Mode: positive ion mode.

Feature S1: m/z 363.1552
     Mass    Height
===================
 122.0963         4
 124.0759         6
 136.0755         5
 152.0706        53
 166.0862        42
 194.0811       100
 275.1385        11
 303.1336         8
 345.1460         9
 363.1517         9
Tentative composition C18H23N2O6+. Retention time: 174 s.
Annotated peaks: m/z 122.0963 C8H12N+; m/z 124.0759 C7H10NO+; m/z 136.0755 C8H10NO+; m/z 152.0706 C8H10NO2+; m/z 166.0862 C9H12NO2+ loss of C9H11NO4; m/z 194.0811 C10H12NO3+ loss of C8H11NO3; m/z 275.1385 C15H19N2O3+ loss of C3H4O3; m/z 303.1336 C16H19N2O4+ loss of C2H4O2; m/z 363.1517 C18H23N2O6+ (precursor)

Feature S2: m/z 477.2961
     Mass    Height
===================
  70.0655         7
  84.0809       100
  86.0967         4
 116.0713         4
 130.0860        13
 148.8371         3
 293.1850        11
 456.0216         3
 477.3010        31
Composition C26H41N2O6+; not identified further. Retention time: 174 s.
Annotated peaks: m/z 70.0655 C4H8N+; m/z 84.0809 C5H10N+; m/z 86.0967 C5H12N+; m/z 130.0860 C6H12NO2+; m/z 293.1850 C16H25N2O3+ loss of C10H16O3; m/z 477.3010 C26H41N2O6+ (precursor)
Ranked candidates: CCCCCC(O)C=CC1=C(CC=CCCCC(=O)O)C(C)(O)N(CCCCC(N)C(=O)O)C1=O as [M+H-H2O]+: 8%; CCCCCC(=O)C=CC1=C(CC=CCCCC(=O)O)C(C)N(CCCCC(N)C(=O)O)C1=O as [M+H]+ (in silico): 4%; other: 88%

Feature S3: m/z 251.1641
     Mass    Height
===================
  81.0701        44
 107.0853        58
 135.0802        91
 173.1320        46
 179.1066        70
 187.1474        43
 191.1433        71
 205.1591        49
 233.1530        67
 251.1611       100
Unassigned. Retention time: 177 s.

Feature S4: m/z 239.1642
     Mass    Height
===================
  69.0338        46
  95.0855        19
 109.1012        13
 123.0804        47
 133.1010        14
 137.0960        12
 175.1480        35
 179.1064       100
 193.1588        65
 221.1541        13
Ion C14H23O3+, likely [M+H]+ of C14H22O3; structure open. Retention time: 177 s.
Annotated peaks: m/z 69.0338 C4H5O+ loss of C10H18O2; m/z 95.0855 C7H11+ loss of C7H12O3; m/z 109.1012 C8H13+ loss of C6H10O3; m/z 123.0804 C8H11O+ loss of C6H12O2; m/z 133.1010 C10H13+ loss of C4H10O3; m/z 137.0960 C9H13O+ loss of C5H10O2; m/z 175.1480 C13H19+ loss of CH2O2 + H2O; m/z 179.1064 C11H15O2+ loss of C3H8O; m/z 193.1588 C13H21O+ loss of CH2O2; m/z 221.1541 C14H21O2+ loss of H2O

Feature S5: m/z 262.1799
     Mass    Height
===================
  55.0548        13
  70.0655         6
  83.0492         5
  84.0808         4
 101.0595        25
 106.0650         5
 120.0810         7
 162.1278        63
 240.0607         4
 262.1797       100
Composition C16H24NO2+; not identified further. Retention time: 180 s.
Annotated peaks: m/z 55.0548 C4H7+; m/z 70.0655 C4H8N+ loss of C12H16O2; m/z 83.0492 C5H7O+ loss of C11H17NO; m/z 84.0808 C5H10N+ loss of C11H14O2; m/z 101.0595 C5H9O2+ loss of C11H15N; m/z 106.0650 C7H8N+ loss of C9H16O2; m/z 120.0810 C8H10N+ loss of C8H14O2; m/z 162.1278 C11H16N+ loss of C5H8O2; m/z 262.1797 C16H24NO2+ (precursor)

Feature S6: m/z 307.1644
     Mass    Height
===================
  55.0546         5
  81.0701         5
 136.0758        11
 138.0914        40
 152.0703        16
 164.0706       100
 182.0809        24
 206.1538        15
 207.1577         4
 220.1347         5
Composition C16H23N2O4+; not identified further. Retention time: 181 s.
Annotated peaks: m/z 55.0546 C4H7+; m/z 81.0701 C6H9+; m/z 136.0758 C8H10NO+ loss of C8H13NO3; m/z 138.0914 C8H12NO+ loss of C8H11NO3; m/z 152.0703 C8H10NO2+ loss of C8H13NO2; m/z 164.0706 C9H10NO2+ loss of C7H13NO2; m/z 182.0809 C9H12NO3+ loss of C7H11NO; m/z 206.1538 C13H20NO+ loss of C3H3NO3

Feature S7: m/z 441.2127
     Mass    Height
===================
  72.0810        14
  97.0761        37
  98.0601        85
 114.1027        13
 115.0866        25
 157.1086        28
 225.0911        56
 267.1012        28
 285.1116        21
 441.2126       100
Ion C23H29N4O5+, likely [M+H]+ of C23H28N4O5; structure open. Retention time: 183 s.
Annotated peaks: m/z 72.0810 C4H10N+; m/z 97.0761 C5H9N2+; m/z 98.0601 C5H8NO+; m/z 114.1027 C5H12N3+; m/z 115.0866 C5H11N2O+; m/z 157.1086 C6H13N4O+; m/z 225.0911 C15H13O2+; m/z 267.1012 C17H15O3+ loss of C6H14N4O2; m/z 285.1116 C17H17O4+ loss of C6H12N4O; m/z 441.2126 C23H29N4O5+ (precursor)
Ranked candidates for C23H28N4O5 [M+H]+: N=C(N)NCCCCNC(=O)C1c2cc(CCC(=O)O)ccc2OC1c1ccc(O)cc1 (in silico): 13%; N=C(N)NCCCCNC(=O)C1C(c2ccc(O)cc2)C(C(=O)O)C1c1ccc(O)cc1 (in silico): 3%; other: 84%

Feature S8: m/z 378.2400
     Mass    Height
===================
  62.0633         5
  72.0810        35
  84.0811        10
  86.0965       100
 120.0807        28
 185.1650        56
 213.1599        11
Ion C20H32N3O4+, likely [M+H]+ of C20H31N3O4; structure open. Likely class: Polypeptides. Retention time: 185 s.
Annotated peaks: m/z 72.0810 C4H10N+; m/z 84.0811 C5H10N+; m/z 86.0965 C5H12N+; m/z 120.0807 C8H10N+; m/z 185.1650 C10H21N2O+ loss of C10H11NO3; m/z 213.1599 C11H21N2O2+ loss of C9H11NO2
Ranked candidates for C20H31N3O4 [M+H]+: Ile-Val-Phe, CCC(C)C(N)C(=O)NC(C(=O)NC(Cc1ccccc1)C(=O)O)C(C)C: 44%; Leu-Val-Phe, CC(C)CC(N)C(=O)NC(C(=O)NC(Cc1ccccc1)C(=O)O)C(C)C: 4%; Val-Ile-Phe, CCC(C)C(NC(=O)C(N)C(C)C)C(=O)NC(Cc1ccccc1)C(=O)O: 3%; other: 49%

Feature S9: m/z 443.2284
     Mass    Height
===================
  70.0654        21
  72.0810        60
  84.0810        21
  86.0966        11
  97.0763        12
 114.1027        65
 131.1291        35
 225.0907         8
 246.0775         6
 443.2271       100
Ion C23H31N4O5+, likely [M+H]+ of C23H30N4O5; structure open. Retention time: 187 s.
Annotated peaks: m/z 70.0654 C4H8N+; m/z 72.0810 C4H10N+; m/z 84.0810 C5H10N+; m/z 86.0966 C5H12N+; m/z 97.0763 C5H9N2+; m/z 114.1027 C5H12N3+; m/z 131.1291 C5H15N4+; m/z 225.0907 C15H13O2+; m/z 443.2271 C23H31N4O5+ (precursor)

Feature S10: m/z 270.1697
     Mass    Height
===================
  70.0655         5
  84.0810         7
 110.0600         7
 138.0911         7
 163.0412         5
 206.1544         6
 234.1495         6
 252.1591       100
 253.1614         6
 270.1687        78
Composition C14H24NO4+; not identified further. Retention time: 188 s.
Annotated peaks: m/z 70.0655 C4H8N+; m/z 84.0810 C5H10N+ loss of C9H14O4; m/z 110.0600 C6H8NO+ loss of C8H16O3; m/z 138.0911 C8H12NO+ loss of C6H12O3; m/z 206.1544 C13H20NO+ loss of CH2O2 + H2O; m/z 234.1495 C14H20NO2+ loss of 2 H2O; m/z 252.1591 C14H22NO3+ loss of H2O; m/z 270.1687 C14H24NO4+ (precursor)
Ranked candidates for C14H23NO4 [M+H]+: O=C(O)CCCCCCCC(=O)C=CC=NCCO: 13%; CCCCCCCC(O)=C1C(=O)C(CCO)N=C1O (in silico): 3%; other: 84%

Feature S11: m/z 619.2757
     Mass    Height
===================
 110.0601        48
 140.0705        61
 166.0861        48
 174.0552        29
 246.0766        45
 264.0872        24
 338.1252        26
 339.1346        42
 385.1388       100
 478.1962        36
Ion C33H39N4O8+, likely [M+H]+ of C33H38N4O8; structure open. Likely class: Tetrapyrroles and derivatives. Retention time: 189 s.
Annotated peaks: m/z 110.0601 C6H8NO+; m/z 140.0705 C7H10NO2+; m/z 166.0861 C9H12NO2+; m/z 174.0552 C10H8NO2+; m/z 246.0766 C13H12NO4+; m/z 264.0872 C13H14NO5+; m/z 338.1252 C19H18N2O4+•; m/z 339.1346 C19H19N2O4+; m/z 385.1388 C20H21N2O6+; m/z 478.1962 C26H28N3O6+ loss of C7H11NO2

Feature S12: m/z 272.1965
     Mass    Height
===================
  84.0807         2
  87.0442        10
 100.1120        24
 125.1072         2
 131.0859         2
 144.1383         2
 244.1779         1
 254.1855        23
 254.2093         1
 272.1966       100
Tentative composition C13H26N3O3+. Retention time: 193 s.
Annotated peaks: m/z 84.0807 C5H10N+ loss of C8H16N2O3; m/z 87.0442 C4H7O2+ loss of C9H19N3O; m/z 100.1120 C6H14N+ loss of C7H12N2O3; m/z 125.1072 C7H13N2+ loss of C6H13NO3; m/z 131.0859 C10H11+ loss of C3H15N3O3; m/z 144.1383 C8H18NO+ loss of C5H8N2O2; m/z 254.1855 C13H24N3O2+ loss of H2O; m/z 272.1966 C13H26N3O3+ (precursor)

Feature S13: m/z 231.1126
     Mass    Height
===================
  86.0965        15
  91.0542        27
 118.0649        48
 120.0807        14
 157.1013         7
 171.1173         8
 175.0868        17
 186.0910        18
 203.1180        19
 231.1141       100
Composition C13H15N2O2+; not identified further. Likely class: Carboxylic acids and derivatives. Retention time: 193 s.
Annotated peaks: m/z 91.0542 C7H7+ loss of C6H8N2O2; m/z 118.0649 C8H8N+ loss of C5H7NO2; m/z 120.0807 C8H10N+ loss of C5H5NO2; m/z 157.1013 C12H13+ loss of CH2N2O2; m/z 175.0868 C10H11N2O+ loss of C3H4O; m/z 186.0910 C12H12NO+ loss of CH3NO; m/z 203.1180 C12H15N2O+ loss of CO; m/z 231.1141 C13H15N2O2+ (precursor)
Ranked candidates: O=C1NC2CCC(=O)N2C1Cc1ccccc1 as [M+H]+: 6%; 3-benzyl-6-(2-hydroxyethyl)piperazine-2,5-dione, O=C1NC(Cc2ccccc2)C(=O)NC1CCO as [M+H-H2O]+: 4%; other: 90%

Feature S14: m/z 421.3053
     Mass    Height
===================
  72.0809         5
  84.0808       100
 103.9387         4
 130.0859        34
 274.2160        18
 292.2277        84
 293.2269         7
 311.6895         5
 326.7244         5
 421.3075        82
Tentative composition C24H41N2O4+. Retention time: 195 s.
Annotated peaks: m/z 72.0809 C4H10N+; m/z 84.0808 C5H10N+; m/z 130.0859 C6H12NO2+; m/z 274.2160 C18H28NO+ loss of C6H13NO3; m/z 292.2277 C18H30NO2+ loss of C6H11NO2; m/z 293.2269 C22H29+ loss of C2H12N2O4; m/z 421.3075 C24H41N2O4+ (precursor)

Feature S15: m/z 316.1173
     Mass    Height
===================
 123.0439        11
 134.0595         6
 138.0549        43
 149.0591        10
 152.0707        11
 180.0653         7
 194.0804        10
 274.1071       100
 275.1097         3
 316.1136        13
Ion C17H18NO5+, likely [M+H]+ of C17H17NO5; structure open. Retention time: 199 s.
Annotated peaks: m/z 123.0439 C7H7O2+ loss of C10H11NO3; m/z 134.0595 C8H8NO+ loss of C9H10O4; m/z 138.0549 C7H8NO2+ loss of C10H10O3; m/z 149.0591 C9H9O2+ loss of C8H9NO3; m/z 152.0707 C8H10NO2+ loss of C9H8O3; m/z 180.0653 C9H10NO3+ loss of C8H8O2; m/z 194.0804 C10H12NO3+ loss of C7H6O2; m/z 274.1071 C15H16NO4+ loss of C2H2O

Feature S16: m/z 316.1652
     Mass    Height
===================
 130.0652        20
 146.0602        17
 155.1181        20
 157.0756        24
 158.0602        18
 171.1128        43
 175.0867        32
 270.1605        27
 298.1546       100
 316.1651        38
[M+H]+ of C17H21N3O3; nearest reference CC(C)CC1NC(=O)C2CC3(O)c4ccccc4NC3N2C1=O, or a close isomer. Class: Organoheterocyclic compounds > Indoles and derivatives. Retention time: 201 s.
Annotated peaks: m/z 130.0652 C9H8N+ loss of C8H14N2O3; m/z 146.0602 C9H8NO+ loss of C8H14N2O2; m/z 155.1181 C8H15N2O+ loss of C9H7NO2; m/z 157.0756 C10H9N2+ loss of C7H13NO3; m/z 158.0602 C10H8NO+ loss of C7H14N2O2; m/z 171.1128 C8H15N2O2+ loss of C9H7NO; m/z 175.0867 C10H11N2O+ loss of C7H11NO2; m/z 270.1605 C16H20N3O+ loss of CH2O2; m/z 298.1546 C17H20N3O2+ loss of H2O; m/z 316.1651 C17H22N3O3+ (precursor)

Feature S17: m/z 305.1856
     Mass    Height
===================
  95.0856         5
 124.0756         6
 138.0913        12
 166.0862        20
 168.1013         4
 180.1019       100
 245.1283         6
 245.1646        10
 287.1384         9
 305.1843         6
Composition C17H25N2O3+; not identified further. Retention time: 202 s.
Annotated peaks: m/z 95.0856 C7H11+; m/z 124.0756 C7H10NO+ loss of C10H15NO2; m/z 138.0913 C8H12NO+ loss of C9H13NO2; m/z 166.0862 C9H12NO2+ loss of C8H13NO; m/z 180.1019 C10H14NO2+ loss of C7H11NO; m/z 245.1283 C14H17N2O2+ loss of C3H8O; m/z 245.1646 C15H21N2O+ loss of C2H4O2; m/z 305.1843 C17H25N2O3+ (precursor)

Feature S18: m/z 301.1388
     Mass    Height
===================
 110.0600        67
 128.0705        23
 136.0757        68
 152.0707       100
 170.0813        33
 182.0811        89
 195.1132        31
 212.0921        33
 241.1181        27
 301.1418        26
Composition C13H21N2O6+; not identified further. Retention time: 204 s.
Annotated peaks: m/z 110.0600 C6H8NO+ loss of C7H13NO5; m/z 128.0705 C6H10NO2+ loss of C7H11NO4; m/z 136.0757 C8H10NO+ loss of C5H11NO5; m/z 152.0707 C8H10NO2+ loss of C5H11NO4; m/z 170.0813 C8H12NO3+ loss of C5H9NO3; m/z 182.0811 C9H12NO3+ loss of C4H9NO3; m/z 195.1132 C10H15N2O2+ loss of C3H6O4; m/z 212.0921 C10H14NO4+ loss of C3H7NO2; m/z 241.1181 C11H17N2O4+ loss of C2H4O2; m/z 301.1418 C13H21N2O6+ (precursor)

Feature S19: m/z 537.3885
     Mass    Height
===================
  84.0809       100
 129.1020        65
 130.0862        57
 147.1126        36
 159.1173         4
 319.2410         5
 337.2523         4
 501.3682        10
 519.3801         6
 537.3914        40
Ion C30H53N2O6+, likely [M+H]+ of C30H52N2O6; structure open. Likely class: Steroids and steroid derivatives. Retention time: 216 s.
Annotated peaks: m/z 84.0809 C5H10N+; m/z 129.1020 C6H13N2O+; m/z 130.0862 C6H12NO2+; m/z 147.1126 C6H15N2O2+; m/z 501.3682 C30H49N2O4+ loss of 2 H2O; m/z 519.3801 C30H51N2O5+ loss of H2O; m/z 537.3914 C30H53N2O6+ (precursor)
Ranked candidates for C30H52N2O6 [M+H]+: Lys-bMCA, CC(CCC(=O)NC(CCCCN)C(=O)O)C1CCC2C3C(O)C(O)C4CC(O)CCC4(C)C3CCC12C (in silico): 7%; Lys-CA, CC(CCC(=O)NC(CCCCN)C(=O)O)C1CCC2C3C(O)CC4CC(O)CCC4(C)C3CC(O)C12C: 5%; other: 88%

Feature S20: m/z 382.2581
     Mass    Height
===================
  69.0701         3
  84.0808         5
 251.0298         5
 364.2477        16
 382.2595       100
Composition C21H36NO5+; not identified further. Retention time: 219 s.
Annotated peaks: m/z 69.0701 C5H9+; m/z 84.0808 C5H10N+; m/z 364.2477 C21H34NO4+ loss of H2O; m/z 382.2595 C21H36NO5+ (precursor)
Ranked candidates for C21H35NO5 [M+H]+: COC1CC(O)C2C(CN(C)C3C4CC5OCOC5CC4CCC23)C1OC: 12%; other: 88%

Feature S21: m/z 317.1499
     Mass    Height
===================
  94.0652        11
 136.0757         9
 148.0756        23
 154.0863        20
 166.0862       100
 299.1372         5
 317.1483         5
Ion C17H21N2O4+, likely [M+H]+ of C17H20N2O4; structure open. Retention time: 222 s.
Annotated peaks: m/z 94.0652 C6H8N+; m/z 136.0757 C8H10NO+ loss of C9H11NO3; m/z 148.0756 C9H10NO+ loss of C8H11NO3; m/z 154.0863 C8H12NO2+ loss of C9H9NO2; m/z 166.0862 C9H12NO2+ loss of C8H9NO2; m/z 317.1483 C17H21N2O4+ (precursor)

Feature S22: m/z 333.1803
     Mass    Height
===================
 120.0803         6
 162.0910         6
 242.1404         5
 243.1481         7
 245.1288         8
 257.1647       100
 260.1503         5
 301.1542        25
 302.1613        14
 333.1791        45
Ion C18H25N2O4+, likely [M+H]+ of C18H24N2O4; structure open. Retention time: 234 s.
Annotated peaks: m/z 120.0803 C8H10N+; m/z 162.0910 C10H12NO+ loss of C8H13NO3; m/z 245.1288 C14H17N2O2+ loss of C4H8O2; m/z 257.1647 C16H21N2O+ loss of C2H4O3; m/z 301.1542 C17H21N2O3+ loss of CH4O; m/z 333.1791 C18H25N2O4+ (precursor)

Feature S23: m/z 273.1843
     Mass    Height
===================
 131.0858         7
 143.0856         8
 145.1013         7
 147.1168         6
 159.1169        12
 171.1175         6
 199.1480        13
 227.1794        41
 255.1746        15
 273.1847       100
Composition C18H25O2+; not identified further. Retention time: 235 s.
Annotated peaks: m/z 131.0858 C10H11+ loss of C8H14O2; m/z 143.0856 C11H11+ loss of C7H14O2; m/z 145.1013 C11H13+ loss of C7H12O2; m/z 147.1168 C11H15+ loss of C7H10O2; m/z 159.1169 C12H15+ loss of C6H10O2; m/z 171.1175 C13H15+ loss of C5H10O2; m/z 199.1480 C15H19+ loss of C3H6O2; m/z 227.1794 C17H23+ loss of CH2O2; m/z 255.1746 C18H23O+ loss of H2O; m/z 273.1847 C18H25O2+ (precursor)

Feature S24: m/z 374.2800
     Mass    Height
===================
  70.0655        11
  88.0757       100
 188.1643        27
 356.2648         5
Composition C22H36N3O2+; not identified further. Retention time: 239 s.
Annotated peaks: m/z 70.0655 C4H8N+; m/z 88.0757 C4H10NO+; m/z 188.1643 C10H22NO2+ loss of C12H14N2

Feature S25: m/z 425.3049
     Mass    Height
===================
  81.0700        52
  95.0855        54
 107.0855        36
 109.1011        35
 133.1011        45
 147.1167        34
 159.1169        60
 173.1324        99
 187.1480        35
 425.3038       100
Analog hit: 9-acetyl-17-hydroxy-10,14-dimethyl-20-oxahexacyclo[11.9.0.0<2,10>.0<4,9>.0<14, 19>.0<19,21>]docosane | CC(=O)C12CCCCC1CC1C3CC4OC45CC(O)CCC5(C)C3CCC12C | [M+H-H2O]+ | delta +56.0262 | +C3H4O. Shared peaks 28, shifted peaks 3. That gives C28H41O3+. The scaffold is a hypothesis. Retention time: 249 s.
Annotated peaks: m/z 81.0700 C6H9+; m/z 95.0855 C7H11+; m/z 107.0855 C8H11+; m/z 109.1011 C8H13+; m/z 133.1011 C10H13+; m/z 147.1167 C11H15+; m/z 159.1169 C12H15+; m/z 173.1324 C13H17+; m/z 187.1480 C14H19+; m/z 425.3038 C28H41O3+ (precursor)

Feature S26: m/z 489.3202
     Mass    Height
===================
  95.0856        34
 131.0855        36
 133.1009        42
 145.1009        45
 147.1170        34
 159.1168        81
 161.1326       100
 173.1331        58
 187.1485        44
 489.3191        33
Ion C29H45O6+, likely [M+H]+ of C29H44O6; structure open. Likely class: Prenol lipids. Retention time: 251 s.
Annotated peaks: m/z 95.0856 C7H11+; m/z 131.0855 C10H11+; m/z 133.1009 C10H13+; m/z 145.1009 C11H13+; m/z 147.1170 C11H15+; m/z 159.1168 C12H15+; m/z 161.1326 C12H17+; m/z 173.1331 C13H17+; m/z 187.1485 C14H19+; m/z 489.3191 C29H45O6+ (precursor)
Ranked candidates for C29H44O6 [M+H]+: CC1(C)CCC2(C(=O)O)CCC3=C(CCC4C3(C)CCC3C4(C)CC(O)C(O)C3(C)C(=O)O)C2C1: 28%; other: 72%

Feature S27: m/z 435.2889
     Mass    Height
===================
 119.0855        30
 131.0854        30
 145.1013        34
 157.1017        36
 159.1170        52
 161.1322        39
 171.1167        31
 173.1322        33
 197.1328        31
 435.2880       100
Level 3: related to FA 20:5 ethyl ester, with +C7H4O (+104.0262 Da). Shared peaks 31, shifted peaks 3. So [M+H]+ of C29H38O3. The link is tentative. Retention time: 251 s.
Annotated peaks: m/z 119.0855 C9H11+; m/z 131.0854 C10H11+; m/z 145.1013 C11H13+; m/z 157.1017 C12H13+; m/z 159.1170 C12H15+; m/z 161.1322 C12H17+; m/z 171.1167 C13H15+; m/z 173.1322 C13H17+; m/z 197.1328 C15H17+; m/z 435.2880 C29H39O3+ (precursor)

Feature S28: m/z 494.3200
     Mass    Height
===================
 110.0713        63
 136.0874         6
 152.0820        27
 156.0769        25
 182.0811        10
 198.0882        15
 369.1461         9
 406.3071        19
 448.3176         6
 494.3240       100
Ion C26H44N3O6+, likely [M+H]+ of C26H43N3O6; structure open. Likely class: Carboxylic acids and derivatives. Retention time: 261 s.
Annotated peaks: m/z 110.0713 C5H8N3+; m/z 136.0874 C7H10N3+; m/z 152.0820 C7H10N3O+; m/z 156.0769 C6H10N3O2+; m/z 182.0811 C9H12NO3+; m/z 198.0882 C8H12N3O3+; m/z 406.3071 C23H40N3O3+ loss of C3H4O3; m/z 448.3176 C25H42N3O4+ loss of CH2O2; m/z 494.3240 C26H44N3O6+ (precursor)
Ranked candidates for C26H43N3O6 [M+H]+: CC(=O)N(C(=O)CCCCCCCCCCCCCCCCC(=O)O)C(Cc1cnc[nH]1)C(=O)O (in silico): 17%; other: 83%

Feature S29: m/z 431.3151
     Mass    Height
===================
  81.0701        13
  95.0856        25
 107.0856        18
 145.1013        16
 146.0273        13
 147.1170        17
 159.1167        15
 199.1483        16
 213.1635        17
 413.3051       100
Composition C27H43O4+; not identified further. Likely class: Steroids and steroid derivatives. Retention time: 264 s.
Annotated peaks: m/z 81.0701 C6H9+; m/z 95.0856 C7H11+; m/z 107.0856 C8H11+; m/z 145.1013 C11H13+; m/z 147.1170 C11H15+; m/z 159.1167 C12H15+; m/z 199.1483 C15H19+; m/z 213.1635 C16H21+; m/z 413.3051 C27H41O3+ loss of H2O

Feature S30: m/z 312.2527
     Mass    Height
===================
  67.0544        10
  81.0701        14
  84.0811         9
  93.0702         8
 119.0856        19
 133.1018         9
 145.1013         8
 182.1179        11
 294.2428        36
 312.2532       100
Composition C18H34NO3+; not identified further. Retention time: 266 s.
Annotated peaks: m/z 67.0544 C5H7+; m/z 81.0701 C6H9+; m/z 84.0811 C5H10N+; m/z 93.0702 C7H9+; m/z 119.0856 C9H11+ loss of C9H23NO3; m/z 133.1018 C10H13+ loss of C8H21NO3; m/z 145.1013 C11H13+ loss of C7H21NO3; m/z 182.1179 C10H16NO2+ loss of C8H18O; m/z 294.2428 C18H32NO2+ loss of H2O; m/z 312.2532 C18H34NO3+ (precursor)

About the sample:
Sample origin: Mus musculus
Acquired on: Q Exactive
Sample: time: day -1; strain: C57BL/6N; setting: chronic disruption of rhythms; method: C18 reverse phase, positive mode, Q Exactive; social defeat: SHC; material: feces; latitude and longitude as deposited: 40.10 N, 107.25 W; treatment: vehicle (borate-buffered saline)
Title: ONR Primary - Stool
Tags: GNPS, stool, sleep, metabolomics
Repository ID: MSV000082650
